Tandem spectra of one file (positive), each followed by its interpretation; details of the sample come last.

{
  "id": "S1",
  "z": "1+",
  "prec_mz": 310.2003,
  "msms": [[55.0548,77,"C4H7+"],[67.0546,119,"C5H7+"],[69.0702,80,"C5H9+"],[70.0656,152,"C4H8N+"],[71.0859,81,"C5H11+"],[79.0544,92,"C6H7+"],[81.0701,136,"C6H9+"],[85.0286,111,"C4H5O2+"],[93.0700,133,"C7H9+"],[95.0857,174,"C7H11+"],[97.0649,234,"C6H9O+"],[99.0441,82,"C5H7O2+"],[99.0806,98,"C6H11O+"],[107.0857,110,"C8H11+"],[109.0648,88,"C7H9O+"],[109.1013,146,"C8H13+"],[111.0806,76,"C7H11O+ (C10H17NO3 lost)"],[119.0859,78,"C9H11+ (C8H17NO4 lost)"],[121.1015,99,"C9H13+ (C8H15NO4 lost)"],[123.0807,110,"C8H11O+ (C9H17NO3 lost)"],[125.0960,99,"C8H13O+ (C9H15NO3 lost)"],[139.0757,100,"C8H11O2+ (C9H17NO2 lost)"],[140.1072,105,"C8H14NO+ (C9H14O3 lost)"],[149.0961,80,"C10H13O+ (C7H15NO3 lost)"],[154.1227,119,"C9H16NO+ (C8H12O3 lost)"],[206.1545,96,"C13H20NO+ (C4H8O3 lost)"],[208.1700,82,"C13H22NO+ (C4H6O3 lost)"],[224.1649,99,"C13H22NO2+ (C4H6O2 lost)"],[226.1804,329,"C13H24NO2+ (C4H4O2 lost)"],[234.1488,220,"C14H20NO2+ (C3H8O2 lost)"],[250.1804,159,"C15H24NO2+ (C2H4O2 lost)"],[252.1594,108,"C14H22NO3+ (C3H6O lost)"],[274.1821,81],[291.1953,149],[292.1916,227,"C17H26NO3+ (H2O lost)"],[310.2015,999,"C17H28NO4+ (precursor)"]]
}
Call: Level 4: C17H28NO4+. RT 276 s.

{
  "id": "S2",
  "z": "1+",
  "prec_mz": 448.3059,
  "msms": [[59.0496,12],[81.0701,11],[86.0602,13],[95.0490,11],[95.0858,11],[99.0442,12],[107.0853,19],[125.0963,12],[149.0966,11],[258.1854,120,"C17H24NO+ (C9H18O4 lost)"],[276.1960,999,"C17H26NO2+ (C9H16O3 lost)"],[277.1994,95],[448.3052,49,"C26H42NO5+ (precursor)"]]
}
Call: Ion formula C26H42NO5+; adduct and structure open. RT 281 s.

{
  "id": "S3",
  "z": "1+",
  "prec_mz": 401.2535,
  "msms": [[55.0548,412,"C4H7+"],[67.0546,174,"C5H7+"],[69.0339,64,"C4H5O+"],[69.0703,340,"C5H9+"],[71.0859,35],[79.0545,273,"C6H7+"],[81.0701,274,"C6H9+"],[83.0492,63,"C5H7O+"],[83.0858,999,"C6H11+"],[93.0700,215,"C7H9+"],[95.0494,36],[95.0857,186,"C7H11+"],[97.0648,126,"C6H9O+"],[97.1013,755,"C7H13+"],[107.0857,321,"C8H11+"],[109.1014,89,"C8H13+"],[111.0806,428,"C7H11O+"],[121.1012,295,"C9H13+"],[123.0805,68,"C8H11O+"],[125.0963,802,"C8H13O+"],[129.0912,74,"C7H13O2+"],[133.1014,35],[135.0806,98,"C9H11O+"],[135.1167,51,"C10H15+"],[139.0755,96,"C8H11O2+"],[139.1119,326,"C9H15O+"],[143.1066,81,"C8H15O2+"],[153.0914,80,"C9H13O2+"],[157.0863,174,"C8H13O3+"],[171.1020,83,"C9H15O3+"],[175.0969,418,"C8H15O4+"],[189.1123,382,"C9H17O4+"],[203.1281,321,"C10H19O4+ (C11H18O3 lost)"],[213.1129,132,"C11H17O4+ (C10H20O3 lost)"],[227.1293,112],[401.2563,160,"C21H37O7+ (precursor)"]]
}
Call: C21H37O7+; most likely C21H36O7 as [M+H]+. No structure assigned. RT 282 s.
Ranked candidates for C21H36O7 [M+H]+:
  Bonactin, CCC(O)CC1CCC(C(C)C(=O)OC(C)CC2CCC(C(C)C(=O)O)O2)O1 (10%)
  something else (90%)

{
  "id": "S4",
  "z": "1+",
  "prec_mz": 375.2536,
  "msms": [[79.0543,33,"C6H7+"],[81.0701,160,"C6H9+"],[83.0856,34,"C6H11+"],[93.0699,60,"C7H9+"],[95.0856,64,"C7H11+"],[97.0649,34,"C6H9O+"],[97.1011,35,"C7H13+"],[105.0698,47,"C8H9+"],[107.0857,83,"C8H11+"],[119.0858,58,"C9H11+"],[121.1012,136,"C9H13+"],[125.0596,39,"C7H9O2+"],[125.0966,49,"C8H13O+"],[127.1116,34,"C8H15O+"],[133.1014,65,"C10H13+"],[135.0804,34,"C9H11O+"],[135.1168,76,"C10H15+"],[145.1012,56,"C11H13+"],[147.1170,50,"C11H15+"],[149.0963,60,"C10H13O+"],[157.1015,81,"C12H13+"],[159.1169,93,"C12H15+"],[161.0962,56,"C11H13O+"],[161.1326,94,"C12H17+"],[163.1120,75,"C11H15O+"],[175.1121,77,"C12H15O+"],[177.1278,41,"C12H17O+ (C11H18O3 lost)"],[185.1325,36,"C14H17+ (C9H18O4 lost)"],[189.1274,46,"C13H17O+ (C10H18O3 lost)"],[203.1438,40,"C14H19O+ (C9H16O3 lost)"],[221.1542,35,"C14H21O2+ (C9H14O2 lost)"],[293.2276,38,"C22H29+ (CH6O4 lost)"],[297.2200,65],[339.2322,121,"C23H31O2+ (2 H2O lost)"],[357.2433,122,"C23H33O3+ (H2O lost)"],[375.2541,999,"C23H35O4+ (precursor)"]]
}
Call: C23H35O4+; most likely C23H34O4 as [M+H]+. No structure assigned. RT 283 s.

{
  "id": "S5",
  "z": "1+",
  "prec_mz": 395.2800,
  "msms": [[69.0339,240,"C4H5O+"],[71.0496,214,"C4H7O+"],[81.0700,233,"C6H9+"],[83.0495,121,"C5H7O+"],[83.0857,80,"C6H11+"],[85.0651,123,"C5H9O+"],[93.0701,190,"C7H9+"],[95.0858,289,"C7H11+"],[99.0441,215,"C5H7O2+"],[99.0805,171,"C6H11O+"],[105.0700,171,"C8H9+"],[107.0853,382,"C8H11+"],[109.0650,234,"C7H9O+"],[109.1014,243,"C8H13+"],[111.0808,80,"C7H11O+"],[119.0856,173,"C9H11+"],[121.1013,207,"C9H13+"],[123.0807,182,"C8H11O+"],[125.0962,999,"C8H13O+"],[127.0757,160,"C7H11O2+"],[127.1118,242,"C8H15O+"],[131.0855,130,"C10H11+"],[133.1014,200,"C10H13+"],[135.0807,160,"C9H11O+"],[137.0961,150,"C9H13O+"],[149.0965,129,"C10H13O+"],[161.0964,125,"C11H13O+"],[163.1121,161,"C11H15O+"],[165.1279,82,"C11H17O+"],[172.1336,192],[173.1326,131,"C13H17+"],[189.1277,182,"C13H17O+"],[206.1187,137],[207.1380,150,"C13H19O2+ (C10H20O3 lost)"],[222.1495,160],[224.1288,219]]
}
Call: Ion formula C23H39O5+; adduct and structure open. RT 284 s.

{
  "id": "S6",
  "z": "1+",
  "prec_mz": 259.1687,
  "msms": [[55.0548,52,"C4H7+"],[57.0341,63,"C3H5O+"],[67.0547,95,"C5H7+ (C12H16O2 lost)"],[69.0702,78,"C5H9+ (C12H14O2 lost)"],[79.0547,59,"C6H7+ (C11H16O2 lost)"],[81.0702,156,"C6H9+ (C11H14O2 lost)"],[91.0545,62,"C7H7+ (C10H16O2 lost)"],[93.0701,106,"C7H9+ (C10H14O2 lost)"],[95.0858,104,"C7H11+ (C10H12O2 lost)"],[97.1016,74,"C7H13+ (C10H10O2 lost)"],[105.0700,87,"C8H9+ (C9H14O2 lost)"],[107.0858,80,"C8H11+ (C9H12O2 lost)"],[117.0702,82,"C9H9+ (C8H14O2 lost)"],[119.0856,87,"C9H11+ (C8H12O2 lost)"],[121.1013,189,"C9H13+ (C8H10O2 lost)"],[131.0855,197,"C10H11+ (C7H12O2 lost)"],[133.1012,138,"C10H13+ (C7H10O2 lost)"],[139.1120,231,"C9H15O+ (C8H8O lost)"],[143.0857,88,"C11H11+ (C6H12O2 lost)"],[145.1014,164,"C11H13+ (C6H10O2 lost)"],[147.0812,73,"C10H11O+ (C7H12O lost)"],[149.0964,93,"C10H13O+ (C7H10O lost)"],[157.1010,115,"C12H13+ (C5H10O2 lost)"],[159.1169,90,"C12H15+ (C5H8O2 lost)"],[161.0961,121,"C11H13O+ (C6H10O lost)"],[171.1173,89,"C13H15+ (C4H8O2 lost)"],[173.0965,56,"C12H13O+ (C5H10O lost)"],[175.1121,91,"C12H15O+ (C5H8O lost)"],[199.1481,109,"C15H19+ (C2H4O2 lost)"],[203.1276,133],[213.1638,149,"C16H21+ (CH2O2 lost)"],[223.1480,99,"C17H19+ (2 H2O lost)"],[231.1745,94,"C16H23O+ (CO lost)"],[241.1591,233,"C17H21O+ (H2O lost)"],[241.1960,55],[259.1706,999,"C17H23O2+ (precursor)"]]
}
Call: Ion formula C17H23O2+; adduct and structure open. RT 287 s.

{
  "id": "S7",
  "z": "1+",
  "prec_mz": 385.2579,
  "msms": [[55.0548,340,"C4H7+"],[59.0496,59,"C3H7O+"],[67.0547,269,"C5H7+"],[69.0704,136,"C5H9+"],[71.0495,116,"C4H7O+"],[79.0545,259,"C6H7+"],[81.0701,549,"C6H9+"],[83.0859,349,"C6H11+"],[85.0650,103,"C5H9O+"],[93.0699,239,"C7H9+"],[95.0857,472,"C7H11+"],[97.0650,129,"C6H9O+"],[97.1013,480,"C7H13+"],[99.0441,49,"C5H7O2+"],[99.0805,108],[105.0702,112,"C8H9+"],[107.0857,251,"C8H11+"],[109.1011,211,"C8H13+"],[111.0804,191,"C7H11O+"],[119.0860,49],[121.1015,102,"C9H13+"],[123.0806,210,"C8H11O+"],[123.1169,561,"C9H15+"],[125.0962,415,"C8H13O+"],[133.1013,319,"C10H13+"],[137.0962,58,"C9H13O+"],[143.1069,57],[145.1015,47,"C11H13+"],[151.1121,97,"C10H15O+"],[169.1223,94,"C10H17O2+"],[187.1329,332],[189.1122,57],[199.1332,49,"C11H19O3+ (C10H18O3 lost)"],[245.0475,55],[245.0696,55],[385.2601,999,"C21H37O6+ (precursor)"]]
}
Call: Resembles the [M+H]+ spectrum of Bonactin (CCC(O)CC1CCC(C(C)C(=O)OC(C)CC2CCC(C(C)C(=O)O)O2)O1, m/z 401.2534); the precursor differs by -O. Formula C21H36O6, [M+H]+. The scaffold is a hypothesis. RT 287 s.

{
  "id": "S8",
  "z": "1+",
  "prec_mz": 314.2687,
  "msms": [[55.0548,211,"C4H7+"],[57.0704,258,"C4H9+"],[60.0450,222,"C2H6NO+"],[67.0546,286,"C5H7+"],[69.0704,241,"C5H9+"],[71.0494,86,"C4H7O+"],[71.0859,310,"C5H11+"],[79.0545,115,"C6H7+"],[81.0701,583,"C6H9+"],[83.0856,208,"C6H11+"],[93.0700,265,"C7H9+"],[95.0856,492,"C7H11+"],[97.1013,343,"C7H13+"],[99.0806,109,"C6H11O+"],[105.0700,264,"C8H9+"],[107.0856,306,"C8H11+"],[109.0649,101,"C7H9O+"],[109.1016,277,"C8H13+"],[119.0853,109,"C9H11+ (C9H25NO3 lost)"],[121.0647,86,"C8H9O+ (C10H27NO2 lost)"],[121.1014,118,"C9H13+ (C9H23NO3 lost)"],[125.0965,210,"C8H13O+ (C10H23NO2 lost)"],[131.0855,92,"C10H11+ (C8H25NO3 lost)"],[133.1017,76,"C10H13+ (C8H23NO3 lost)"],[139.1118,76,"C9H15O+ (C9H21NO2 lost)"],[141.1277,131,"C9H17O+ (C9H19NO2 lost)"],[142.1228,104,"C8H16NO+ (C10H20O2 lost)"],[161.0600,86],[163.1121,99,"C11H15O+ (C7H21NO2 lost)"],[255.1368,112],[277.2163,81],[278.2482,82,"C18H32NO+ (2 H2O lost)"],[296.2234,235],[296.2586,363,"C18H34NO2+ (H2O lost)"],[297.1850,97],[314.2677,999,"C18H36NO3+ (precursor)"]]
}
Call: Ion formula C18H36NO3+; adduct and structure open. RT 288 s.

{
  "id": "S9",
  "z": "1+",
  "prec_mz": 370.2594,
  "msms": [[55.0547,35,"C4H7+"],[67.0547,98,"C5H7+"],[69.0702,44,"C5H9+"],[79.0544,32,"C6H7+"],[81.0701,92,"C6H9+"],[83.0857,63,"C6H11+"],[85.0649,47,"C5H9O+"],[93.0700,56,"C7H9+"],[95.0855,79,"C7H11+"],[97.1014,58,"C7H13+"],[105.0697,30,"C8H9+"],[107.0856,68,"C8H11+"],[109.1013,129,"C8H13+"],[111.0805,30,"C7H11O+"],[119.0856,31,"C9H11+"],[121.1014,29,"C9H13+"],[123.0805,31,"C8H11O+"],[125.0963,77,"C8H13O+"],[133.1012,29,"C10H13+"],[135.0807,17,"C9H11O+"],[135.1169,32,"C10H15+"],[137.0964,45,"C9H13O+"],[143.0704,33,"C7H11O3+"],[153.0914,17,"C9H13O2+"],[153.1279,17,"C10H17O+"],[154.1229,59,"C9H16NO+"],[172.1329,63,"C9H18NO2+ (C11H18O3 lost)"],[180.1382,51,"C11H18NO+ (C9H18O4 lost)"],[189.1124,29,"C9H17O4+ (C11H19NO lost)"],[198.1491,38,"C11H20NO2+ (C9H16O3 lost)"],[208.1337,54,"C12H18NO2+ (C8H18O3 lost)"],[211.0942,31],[334.2375,185,"C20H32NO3+ (2 H2O lost)"],[352.2495,199,"C20H34NO4+ (H2O lost)"],[353.2520,29],[370.2598,999,"C20H36NO5+ (precursor)"]]
}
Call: Ion formula C20H36NO5+; adduct and structure open. RT 288 s.

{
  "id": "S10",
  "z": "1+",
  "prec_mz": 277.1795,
  "msms": [[55.0548,162,"C4H7+"],[67.0547,475,"C5H7+"],[69.0702,237,"C5H9+"],[71.0860,166],[79.0545,536,"C6H7+ (C11H18O3 lost)"],[81.0701,552,"C6H9+ (C11H16O3 lost)"],[83.0857,163,"C6H11+ (C11H14O3 lost)"],[91.0542,285,"C7H7+ (C10H18O3 lost)"],[93.0700,801,"C7H9+ (C10H16O3 lost)"],[95.0856,567,"C7H11+ (C10H14O3 lost)"],[99.0804,158],[105.0702,293,"C8H9+ (C9H16O3 lost)"],[107.0857,884,"C8H11+ (C9H14O3 lost)"],[109.0650,181,"C7H9O+ (C10H16O2 lost)"],[109.1013,264,"C8H13+ (C9H12O3 lost)"],[119.0857,335,"C9H11+ (C8H14O3 lost)"],[121.1013,568,"C9H13+ (C8H12O3 lost)"],[123.0804,191,"C8H11O+ (C9H14O2 lost)"],[131.0858,184,"C10H11+ (C7H14O3 lost)"],[133.1016,288,"C10H13+ (C7H12O3 lost)"],[135.0806,389,"C9H11O+ (C8H14O2 lost)"],[135.1169,551,"C10H15+ (C7H10O3 lost)"],[145.1019,212,"C11H13+ (C6H12O3 lost)"],[147.1171,294,"C11H15+ (C6H10O3 lost)"],[149.0965,229,"C10H13O+ (C7H12O2 lost)"],[149.1329,254,"C11H17+ (C6H8O3 lost)"],[151.1120,147,"C10H15O+ (C7H10O2 lost)"],[157.1012,166,"C12H13+ (C5H12O3 lost)"],[161.0963,214],[161.1329,152,"C12H17+ (C5H8O3 lost)"],[163.1117,205,"C11H15O+ (C6H10O2 lost)"],[179.1072,149],[241.1602,151],[259.1698,309,"C17H23O2+ (H2O lost)"],[259.2062,217],[277.1799,999,"C17H25O3+ (precursor)"]]
}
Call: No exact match. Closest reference: FA 18:2;O3 ([M+H-2H2O]+ 293.2111), shifted by -16.0313 (-CH4). Ion formula C17H25O3+. The formula is firmer than the structure. RT 291 s.

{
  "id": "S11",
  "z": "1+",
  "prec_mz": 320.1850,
  "msms": [[55.0547,69,"C4H7+"],[67.0547,110,"C5H7+"],[69.0703,61,"C5H9+"],[71.0495,65,"C4H7O+"],[71.0858,78,"C5H11+"],[79.0546,53,"C6H7+"],[81.0700,63,"C6H9+"],[83.0495,47,"C5H7O+"],[85.0286,81,"C4H5O2+"],[91.0545,62,"C7H7+"],[93.0699,156,"C7H9+"],[95.0493,77,"C6H7O+"],[95.0856,534,"C7H11+"],[99.0807,62,"C6H11O+"],[105.0335,52,"C7H5O+"],[105.0701,52,"C8H9+"],[107.0856,76,"C8H11+"],[109.0649,55,"C7H9O+"],[109.1013,267,"C8H13+"],[113.0598,71,"C6H9O2+"],[119.0857,253,"C9H11+"],[120.0809,642,"C8H10N+"],[123.0807,47,"C8H11O+ (C10H15NO3 lost)"],[137.0963,293,"C9H13O+ (C9H13NO3 lost)"],[149.0603,50,"C9H9O2+ (C9H17NO2 lost)"],[155.1068,999,"C9H15O2+ (C9H11NO2 lost)"],[156.1102,54],[161.0964,50,"C11H13O+ (C7H13NO3 lost)"],[163.0754,79,"C10H11O2+ (C8H15NO2 lost)"],[166.0865,379,"C9H12NO2+ (C9H14O2 lost)"],[273.1864,56],[301.1789,75],[302.1774,56],[302.2122,102],[302.2463,38],[320.1873,126,"C18H26NO4+ (precursor)"]]
}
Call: Ion formula C18H26NO4+; adduct and structure open. RT 293 s.

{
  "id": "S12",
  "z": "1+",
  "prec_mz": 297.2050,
  "msms": [[55.0548,344,"C4H7+"],[57.0705,462,"C4H9+"],[67.0547,640,"C5H7+"],[69.0703,515,"C5H9+"],[71.0494,164,"C4H7O+"],[71.0859,591,"C5H11+"],[79.0544,400,"C6H7+"],[81.0701,999,"C6H9+"],[83.0858,325,"C6H11+"],[93.0700,485,"C7H9+"],[95.0857,985,"C7H11+"],[97.0650,376,"C6H9O+"],[97.1014,330,"C7H13+"],[99.0804,302,"C6H11O+ (C11H18O3 lost)"],[105.0701,268,"C8H9+ (C9H20O4 lost)"],[107.0858,453,"C8H11+ (C9H18O4 lost)"],[109.0650,301,"C7H9O+ (C10H20O3 lost)"],[109.1013,653,"C8H13+ (C9H16O4 lost)"],[111.0809,141,"C7H11O+ (C10H18O3 lost)"],[113.0967,126,"C7H13O+ (C10H16O3 lost)"],[119.0860,151,"C9H11+ (C8H18O4 lost)"],[121.1015,494,"C9H13+ (C8H16O4 lost)"],[123.0809,294,"C8H11O+ (C9H18O3 lost)"],[123.1169,139,"C9H15+ (C8H14O4 lost)"],[125.0960,469,"C8H13O+ (C9H16O3 lost)"],[131.0857,239,"C10H11+ (C7H18O4 lost)"],[133.0649,291,"C9H9O+ (C8H20O3 lost)"],[135.0808,302,"C9H11O+ (C8H18O3 lost)"],[135.1171,338,"C10H15+ (C7H14O4 lost)"],[137.0963,158,"C9H13O+ (C8H16O3 lost)"],[139.0755,146,"C8H11O2+ (C9H18O2 lost)"],[149.0957,133,"C10H13O+ (C7H16O3 lost)"],[153.0912,310,"C9H13O2+ (C8H16O2 lost)"],[261.2209,134],[278.2166,273],[279.2330,270]]
}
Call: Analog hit: FA 18:3;O | [M+H]+ | delta +1.9793 | +O -CH2. Formula C17H28O4, [M+H]+. The formula is firmer than the structure. RT 295 s.

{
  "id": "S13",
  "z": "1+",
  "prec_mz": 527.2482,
  "msms": [[55.0548,175,"C4H7+"],[67.0547,253,"C5H7+"],[71.0495,223,"C4H7O+"],[79.0545,387,"C6H7+"],[81.0702,271,"C6H9+"],[83.0494,191,"C5H7O+"],[83.0858,243,"C6H11+"],[91.0544,299,"C7H7+"],[93.0701,294,"C7H9+"],[95.0493,821,"C6H7O+"],[95.0857,194,"C7H11+"],[97.0651,160,"C6H9O+"],[97.1014,164,"C7H13+"],[105.0701,384,"C8H9+"],[107.0857,205,"C8H11+"],[109.0652,186,"C7H9O+"],[117.0701,385,"C9H9+"],[119.0856,229,"C9H11+"],[123.0805,212,"C8H11O+"],[125.0966,328,"C8H13O+"],[128.0624,177,"C10H8+•"],[129.0702,430,"C10H9+"],[131.0858,185,"C10H11+"],[139.0755,175,"C8H11O2+"],[141.0701,375,"C11H9+"],[143.0858,862,"C11H11+"],[144.0932,195,"C11H12+•"],[145.1013,162,"C11H13+"],[147.0807,203,"C10H11O+"],[157.1009,226,"C12H13+"],[169.1014,706,"C13H13+"],[181.1016,183,"C14H13+"],[183.1173,188,"C14H15+"],[185.1331,257,"C14H17+"],[209.1330,181,"C16H17+"],[227.1437,999,"C16H19O+"]]
}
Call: Ion formula C26H39O11+; adduct and structure open. RT 299 s.

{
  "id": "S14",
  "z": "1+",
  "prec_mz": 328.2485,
  "msms": [[55.0547,41,"C4H7+"],[56.0500,52,"C3H6N+"],[67.0547,79,"C5H7+"],[69.0702,74,"C5H9+"],[71.0858,42,"C5H11+"],[79.0545,39],[81.0702,84,"C6H9+"],[83.0858,72,"C6H11+"],[84.0446,67,"C4H6NO+"],[91.0543,32],[93.0698,79,"C7H9+"],[94.0654,42,"C6H8N+"],[95.0856,124,"C7H11+"],[97.0650,54,"C6H9O+"],[97.1013,63,"C7H13+"],[99.0807,51,"C6H11O+"],[107.0856,45,"C8H11+"],[109.0646,36],[109.1012,93,"C8H13+"],[121.1014,57,"C9H13+"],[123.0806,43,"C8H11O+"],[125.0963,67,"C8H13O+"],[133.1015,52,"C10H13+ (C8H21NO4 lost)"],[137.0962,32],[139.1120,41,"C9H15O+ (C9H19NO3 lost)"],[154.1227,49,"C9H16NO+ (C9H18O3 lost)"],[156.1384,47,"C9H18NO+ (C9H16O3 lost)"],[182.1543,87,"C11H20NO+ (C7H14O3 lost)"],[192.1389,40],[198.1494,41,"C11H20NO2+ (C7H14O2 lost)"],[200.1649,119,"C11H22NO2+ (C7H12O2 lost)"],[210.1493,300,"C12H20NO2+ (C6H14O2 lost)"],[228.1597,999,"C12H22NO3+ (C6H12O lost)"],[229.1624,60],[310.2383,98,"C18H32NO3+ (H2O lost)"],[328.2488,495,"C18H34NO4+ (precursor)"]]
}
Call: Ion formula C18H34NO4+; adduct and structure open. RT 301 s.

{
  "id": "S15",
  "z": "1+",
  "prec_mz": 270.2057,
  "msms": [[55.0547,123,"C4H7+"],[67.0546,174,"C5H7+"],[69.0702,149,"C5H9+"],[71.0858,76,"C5H11+ (C10H17NO3 lost)"],[79.0546,75,"C6H7+ (C9H21NO3 lost)"],[81.0701,285,"C6H9+ (C9H19NO3 lost)"],[83.0857,209,"C6H11+ (C9H17NO3 lost)"],[91.0544,76,"C7H7+ (C8H21NO3 lost)"],[93.0700,165,"C7H9+ (C8H19NO3 lost)"],[95.0857,334,"C7H11+ (C8H17NO3 lost)"],[97.0648,76,"C6H9O+ (C9H19NO2 lost)"],[97.1014,79,"C7H13+ (C8H15NO3 lost)"],[99.0803,113,"C6H11O+ (C9H17NO2 lost)"],[100.1121,74,"C6H14N+ (C9H14O3 lost)"],[105.0702,45,"C8H9+ (C7H19NO3 lost)"],[107.0855,165,"C8H11+ (C7H17NO3 lost)"],[109.1014,251,"C8H13+ (C7H15NO3 lost)"],[112.1120,91,"C7H14N+ (C8H14O3 lost)"],[121.1016,145,"C9H13+ (C6H15NO3 lost)"],[123.0806,40,"C8H11O+ (C7H17NO2 lost)"],[123.1171,95,"C9H15+ (C6H13NO3 lost)"],[125.0960,71,"C8H13O+ (C7H15NO2 lost)"],[133.1012,132,"C10H13+ (C5H15NO3 lost)"],[135.1169,72,"C10H15+ (C5H13NO3 lost)"],[141.0911,43,"C8H13O2+ (C7H15NO lost)"],[151.1121,76,"C10H15O+ (C5H13NO2 lost)"],[154.1231,81,"C9H16NO+ (C6H12O2 lost)"],[155.1069,37,"C9H15O2+ (C6H13NO lost)"],[224.2012,319,"C14H26NO+ (CH2O2 lost)"],[233.1905,39],[234.1855,77,"C15H24NO+ (2 H2O lost)"],[242.2117,755,"C14H28NO2+ (CO lost)"],[247.0268,45],[251.2018,43],[252.1964,415,"C15H26NO2+ (H2O lost)"],[270.2067,999,"C15H28NO3+ (precursor)"]]
}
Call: Ion formula C15H28NO3+; adduct and structure open. RT 302 s.

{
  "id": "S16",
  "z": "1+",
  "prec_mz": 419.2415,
  "msms": [[55.0548,31,"C4H7+"],[69.0702,44,"C5H9+"],[71.0496,34,"C4H7O+"],[71.0858,33,"C5H11+"],[81.0702,100,"C6H9+"],[83.0495,31,"C5H7O+"],[83.0858,100,"C6H11+"],[85.0650,29,"C5H9O+"],[89.0598,38],[93.0699,123,"C7H9+"],[95.0495,40,"C6H7O+"],[95.0858,122,"C7H11+"],[97.0649,43,"C6H9O+"],[97.1013,33,"C7H13+"],[105.0698,31,"C8H9+"],[107.0856,56,"C8H11+"],[109.1018,43,"C8H13+"],[111.0807,45,"C7H11O+"],[121.1015,50,"C9H13+"],[123.0811,55,"C8H11O+"],[125.0602,31,"C7H9O2+"],[125.0963,160,"C8H13O+"],[131.0860,33,"C10H11+"],[133.1010,56,"C10H13+"],[135.0811,53,"C9H11O+"],[135.1174,29,"C10H15+"],[137.0965,38,"C9H13O+"],[145.1015,38,"C11H13+"],[147.1170,28,"C11H15+"],[149.0968,40,"C10H13O+"],[161.0958,45,"C11H13O+"],[213.1645,28,"C16H21+"],[227.1273,33,"C12H19O4+ (C10H17NaO2 lost)"],[388.2128,37],[391.1096,41],[419.2412,999,"C22H36NaO6+ (precursor)"]]
}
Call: Ion C22H36NaO6+; neutral C22H36O6, RDBE 5; structure open. RT 304 s.

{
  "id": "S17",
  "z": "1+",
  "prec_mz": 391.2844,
  "msms": [[55.0547,183,"C4H7+"],[67.0547,242,"C5H7+"],[81.0701,277,"C6H9+"],[85.0648,189,"C5H9O+"],[93.0699,241,"C7H9+"],[95.0855,570,"C7H11+"],[97.0649,190,"C6H9O+"],[99.0440,389,"C5H7O2+"],[105.0702,192,"C8H9+"],[107.0858,556,"C8H11+"],[109.0649,212,"C7H9O+"],[109.1014,492,"C8H13+"],[111.0810,224,"C7H11O+"],[119.0859,237,"C9H11+"],[121.1015,557,"C9H13+"],[123.0812,389,"C8H11O+"],[123.1172,195,"C9H15+"],[125.0960,245,"C8H13O+"],[127.1120,248,"C8H15O+"],[131.0859,219,"C10H11+"],[133.0650,171,"C9H9O+"],[133.1016,421,"C10H13+"],[135.0805,187,"C9H11O+"],[135.1174,230,"C10H15+"],[137.0964,210,"C9H13O+"],[149.0237,999,"C8H5O3+"],[149.0965,261,"C10H13O+"],[151.0754,245,"C9H11O2+"],[151.1119,161,"C10H15O+"],[159.1177,171,"C12H15+"],[165.1278,171,"C11H17O+"],[175.1121,182,"C12H15O+"],[215.1793,397,"C16H23+ (C8H16O4 lost)"],[220.1336,191],[327.2690,615,"C23H35O+ (CH2O2 + H2O lost)"],[373.1998,159]]
}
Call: Ion formula C24H39O4+; adduct and structure open. RT 305 s.

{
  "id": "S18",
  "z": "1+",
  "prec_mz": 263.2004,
  "msms": [[55.0548,38,"C4H7+"],[67.0546,259,"C5H7+ (C12H20O2 lost)"],[69.0703,56,"C5H9+ (C12H18O2 lost)"],[79.0545,198,"C6H7+ (C11H20O2 lost)"],[81.0701,247,"C6H9+ (C11H18O2 lost)"],[83.0857,71,"C6H11+ (C11H16O2 lost)"],[85.0649,39,"C5H9O+ (C12H18O lost)"],[91.0543,70,"C7H7+ (C10H20O2 lost)"],[93.0700,353,"C7H9+ (C10H18O2 lost)"],[95.0856,219,"C7H11+ (C10H16O2 lost)"],[99.0443,39,"C5H7O2+ (C12H20 lost)"],[105.0701,76,"C8H9+ (C9H18O2 lost)"],[107.0857,323,"C8H11+ (C9H16O2 lost)"],[109.1013,83,"C8H13+ (C9H14O2 lost)"],[119.0857,108,"C9H11+ (C8H16O2 lost)"],[121.1013,889,"C9H13+ (C8H14O2 lost)"],[123.0805,50,"C8H11O+ (C9H16O lost)"],[123.1171,35],[131.0856,56,"C10H11+ (C7H16O2 lost)"],[133.1014,117,"C10H13+ (C7H14O2 lost)"],[135.1170,688,"C10H15+ (C7H12O2 lost)"],[137.0960,35],[145.1014,80,"C11H13+ (C6H14O2 lost)"],[147.1170,98,"C11H15+ (C6H12O2 lost)"],[149.0961,66,"C10H13O+ (C7H14O lost)"],[149.1327,144,"C11H17+ (C6H10O2 lost)"],[151.1120,47,"C10H15O+ (C7H12O lost)"],[159.1175,44,"C12H15+ (C5H12O2 lost)"],[161.1326,62,"C12H17+ (C5H10O2 lost)"],[163.1118,97,"C11H15O+ (C6H12O lost)"],[167.1064,48,"C10H15O2+ (C7H12 lost)"],[181.1228,77,"C11H17O2+ (C6H10 lost)"],[193.0866,64],[227.1797,53,"C17H23+ (2 H2O lost)"],[245.1906,72,"C17H25O+ (H2O lost)"],[263.2007,999,"C17H27O2+ (precursor)"]]
}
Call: Ion formula C17H27O2+; adduct and structure open. Class: Fatty Acyls. RT 306 s.

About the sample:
Sample origin: Homo sapiens
Acquired on: Q Exactive
Extract: 50% ethanol
Method: C18 RP-UHPLC Q Exactive positive
Material: feces
Swab type: S3
Project: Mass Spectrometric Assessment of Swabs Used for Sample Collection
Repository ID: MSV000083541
